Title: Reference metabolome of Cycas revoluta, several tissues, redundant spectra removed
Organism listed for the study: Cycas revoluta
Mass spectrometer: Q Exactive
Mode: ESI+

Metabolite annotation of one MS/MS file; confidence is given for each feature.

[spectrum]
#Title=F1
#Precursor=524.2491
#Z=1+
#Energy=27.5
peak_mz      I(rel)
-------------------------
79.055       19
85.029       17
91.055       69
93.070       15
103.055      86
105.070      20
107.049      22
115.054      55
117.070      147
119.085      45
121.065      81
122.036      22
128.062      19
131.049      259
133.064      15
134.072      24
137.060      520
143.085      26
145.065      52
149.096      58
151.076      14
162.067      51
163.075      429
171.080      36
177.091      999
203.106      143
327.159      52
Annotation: Ion C26H38NO10+, likely [M+NH4]+ of C26H34O10; structure open. Confidence 0.99.
Peak formulas, by exact mass: 91.055 = C7H7+; 103.055 = C8H7+; 115.054 = C9H7+; 117.070 = C9H9+; 119.085 = C9H11+; 121.065 = C8H9O+; 131.049 = C9H7O+; 137.060 = C8H9O2+; 145.065 = C10H9O+; 149.096 = C10H13O+; 163.075 = C10H11O2+; 177.091 = C11H13O2+; 203.106 = C13H15O2+; 327.159 = C20H23O4+

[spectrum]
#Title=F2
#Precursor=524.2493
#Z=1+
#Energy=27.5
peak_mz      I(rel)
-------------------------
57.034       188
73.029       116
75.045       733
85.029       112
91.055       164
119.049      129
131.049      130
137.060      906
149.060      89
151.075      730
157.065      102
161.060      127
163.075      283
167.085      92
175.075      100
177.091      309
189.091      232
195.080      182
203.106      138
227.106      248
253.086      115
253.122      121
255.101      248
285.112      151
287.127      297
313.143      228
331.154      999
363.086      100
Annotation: Ion C26H38NO10+; neutral C26H34O10, RDBE 10; structure open.
Peak formulas, by exact mass: 57.034 = C3H5O+; 73.029 = C3H5O2+; 75.045 = C3H7O2+; 85.029 = C4H5O2+; 91.055 = C7H7+; 119.049 = C8H7O+; 131.049 = C9H7O+; 137.060 = C8H9O2+; 149.060 = C9H9O2+; 151.075 = C9H11O2+; 157.065 = C11H9O+; 161.060 = C10H9O2+; 163.075 = C10H11O2+; 167.085 = C13H11+; 175.075 = C11H11O2+; 177.091 = C11H13O2+; 189.091 = C12H13O2+; 195.080 = C14H11O+; 203.106 = C13H15O2+; 227.106 = C15H15O2+; 253.086 = C16H13O3+; 253.122 = C17H17O2+; 255.101 = C16H15O3+; 285.112 = C17H17O4+; 287.127 = C17H19O4+; 313.143 = C19H21O4+; 331.154 = C19H23O5+

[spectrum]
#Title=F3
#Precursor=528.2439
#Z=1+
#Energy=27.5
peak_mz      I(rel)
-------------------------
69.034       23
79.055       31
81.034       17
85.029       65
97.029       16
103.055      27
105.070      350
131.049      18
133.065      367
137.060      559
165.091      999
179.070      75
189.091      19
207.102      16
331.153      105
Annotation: Ion C25H38NO11+, likely [M+NH4]+ of C25H34O11; structure open. Confidence 0.98.
Peak formulas, by exact mass: 85.029 = C4H5O2+; 105.070 = C8H9+; 133.065 = C9H9O+; 137.060 = C8H9O2+; 165.091 = C10H13O2+; 179.070 = C10H11O3+

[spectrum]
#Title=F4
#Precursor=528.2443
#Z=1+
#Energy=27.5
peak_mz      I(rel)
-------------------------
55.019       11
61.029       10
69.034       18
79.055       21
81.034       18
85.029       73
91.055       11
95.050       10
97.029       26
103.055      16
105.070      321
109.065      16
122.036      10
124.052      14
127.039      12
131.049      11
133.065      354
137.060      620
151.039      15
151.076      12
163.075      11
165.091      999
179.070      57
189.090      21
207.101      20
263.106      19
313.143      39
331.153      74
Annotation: Ion C25H38NO11+, likely [M+NH4]+ of C25H34O11; structure open. Confidence 0.98.
Peak formulas, by exact mass: 85.029 = C4H5O2+; 105.070 = C8H9+; 133.065 = C9H9O+; 137.060 = C8H9O2+; 165.091 = C10H13O2+; 179.070 = C10H11O3+; 331.153 = C19H23O5+

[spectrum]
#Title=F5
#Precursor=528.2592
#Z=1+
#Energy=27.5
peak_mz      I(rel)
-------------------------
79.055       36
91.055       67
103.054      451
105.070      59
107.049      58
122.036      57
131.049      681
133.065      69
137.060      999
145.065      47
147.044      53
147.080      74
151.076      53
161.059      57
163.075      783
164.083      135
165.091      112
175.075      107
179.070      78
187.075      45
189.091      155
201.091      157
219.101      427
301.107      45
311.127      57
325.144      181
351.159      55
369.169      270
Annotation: Ion C29H38NO8+, likely [M+NH4]+ of C29H34O8; structure open. Confidence 0.99.
Peak formulas, by exact mass: 91.055 = C7H7+; 103.054 = C8H7+; 105.070 = C8H9+; 107.049 = C7H7O+; 131.049 = C9H7O+; 133.065 = C9H9O+; 137.060 = C8H9O2+; 145.065 = C10H9O+; 147.044 = C9H7O2+; 147.080 = C10H11O+; 151.076 = C9H11O2+; 161.059 = C10H9O2+; 163.075 = C10H11O2+; 164.083 = C10H12O2+•; 165.091 = C10H13O2+; 175.075 = C11H11O2+; 179.070 = C10H11O3+; 187.075 = C12H11O2+; 189.091 = C12H13O2+; 201.091 = C13H13O2+; 219.101 = C13H15O3+; 301.107 = C17H17O5+; 311.127 = C19H19O4+; 325.144 = C20H21O4+; 351.159 = C22H23O4+; 369.169 = C22H25O5+

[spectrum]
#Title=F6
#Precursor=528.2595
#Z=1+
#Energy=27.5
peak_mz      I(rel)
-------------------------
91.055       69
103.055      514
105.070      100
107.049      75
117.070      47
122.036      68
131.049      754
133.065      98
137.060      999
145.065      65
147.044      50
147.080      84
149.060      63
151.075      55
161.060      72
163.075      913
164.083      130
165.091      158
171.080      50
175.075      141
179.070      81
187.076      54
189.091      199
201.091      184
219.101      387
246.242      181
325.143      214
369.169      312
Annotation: Ion C29H38NO8+, likely [M+NH4]+ of C29H34O8; structure open. Confidence 0.99.
Peak formulas, by exact mass: 91.055 = C7H7+; 103.055 = C8H7+; 105.070 = C8H9+; 107.049 = C7H7O+; 117.070 = C9H9+; 131.049 = C9H7O+; 133.065 = C9H9O+; 137.060 = C8H9O2+; 145.065 = C10H9O+; 147.044 = C9H7O2+; 147.080 = C10H11O+; 149.060 = C9H9O2+; 151.075 = C9H11O2+; 161.060 = C10H9O2+; 163.075 = C10H11O2+; 164.083 = C10H12O2+•; 165.091 = C10H13O2+; 171.080 = C12H11O+; 175.075 = C11H11O2+; 179.070 = C10H11O3+; 187.076 = C12H11O2+; 189.091 = C12H13O2+; 201.091 = C13H13O2+; 219.101 = C13H15O3+; 325.143 = C20H21O4+; 369.169 = C22H25O5+

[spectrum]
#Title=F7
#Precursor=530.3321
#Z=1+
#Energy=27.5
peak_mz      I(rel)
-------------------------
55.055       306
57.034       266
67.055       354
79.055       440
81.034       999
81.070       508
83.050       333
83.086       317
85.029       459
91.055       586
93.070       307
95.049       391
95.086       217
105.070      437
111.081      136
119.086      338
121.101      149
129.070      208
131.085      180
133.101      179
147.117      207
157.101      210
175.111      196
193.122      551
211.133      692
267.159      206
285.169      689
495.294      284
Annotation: Ion C27H48NO9+, likely [M+NH4]+ of C27H44O9; structure open. Confidence 0.97.
Peak formulas, by exact mass: 55.055 = C4H7+; 57.034 = C3H5O+; 67.055 = C5H7+; 79.055 = C6H7+; 81.034 = C5H5O+; 81.070 = C6H9+; 83.050 = C5H7O+; 83.086 = C6H11+; 85.029 = C4H5O2+; 91.055 = C7H7+; 93.070 = C7H9+; 95.049 = C6H7O+; 95.086 = C7H11+; 105.070 = C8H9+; 111.081 = C7H11O+; 119.086 = C9H11+; 121.101 = C9H13+; 129.070 = C10H9+; 131.085 = C10H11+; 133.101 = C10H13+; 147.117 = C11H15+; 157.101 = C12H13+; 175.111 = C12H15O+; 193.122 = C12H17O2+; 211.133 = C12H19O3+; 267.159 = C15H23O4+; 285.169 = C15H25O5+; 495.294 = C27H43O8+ (loss of H2O + NH3)

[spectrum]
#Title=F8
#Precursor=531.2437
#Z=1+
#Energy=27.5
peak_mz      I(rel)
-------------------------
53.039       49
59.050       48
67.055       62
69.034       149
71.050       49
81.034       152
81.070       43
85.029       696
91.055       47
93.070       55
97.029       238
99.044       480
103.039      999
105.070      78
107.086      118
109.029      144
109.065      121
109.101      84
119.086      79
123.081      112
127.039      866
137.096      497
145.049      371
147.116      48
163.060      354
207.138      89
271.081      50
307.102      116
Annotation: Ion C25H39O12+, likely [M+H]+ of C25H38O12; structure open. Confidence 0.94.
Peak formulas, by exact mass: 53.039 = C4H5+; 59.050 = C3H7O+; 67.055 = C5H7+; 69.034 = C4H5O+; 71.050 = C4H7O+; 81.034 = C5H5O+; 81.070 = C6H9+; 85.029 = C4H5O2+; 91.055 = C7H7+; 93.070 = C7H9+; 97.029 = C5H5O2+; 99.044 = C5H7O2+; 103.039 = C4H7O3+; 105.070 = C8H9+; 107.086 = C8H11+; 109.029 = C6H5O2+; 109.065 = C7H9O+; 109.101 = C8H13+; 119.086 = C9H11+; 123.081 = C8H11O+; 127.039 = C6H7O3+; 137.096 = C9H13O+; 145.049 = C6H9O4+; 147.116 = C11H15+; 163.060 = C6H11O5+; 207.138 = C13H19O2+; 271.081 = C12H15O7+; 307.102 = C12H19O9+
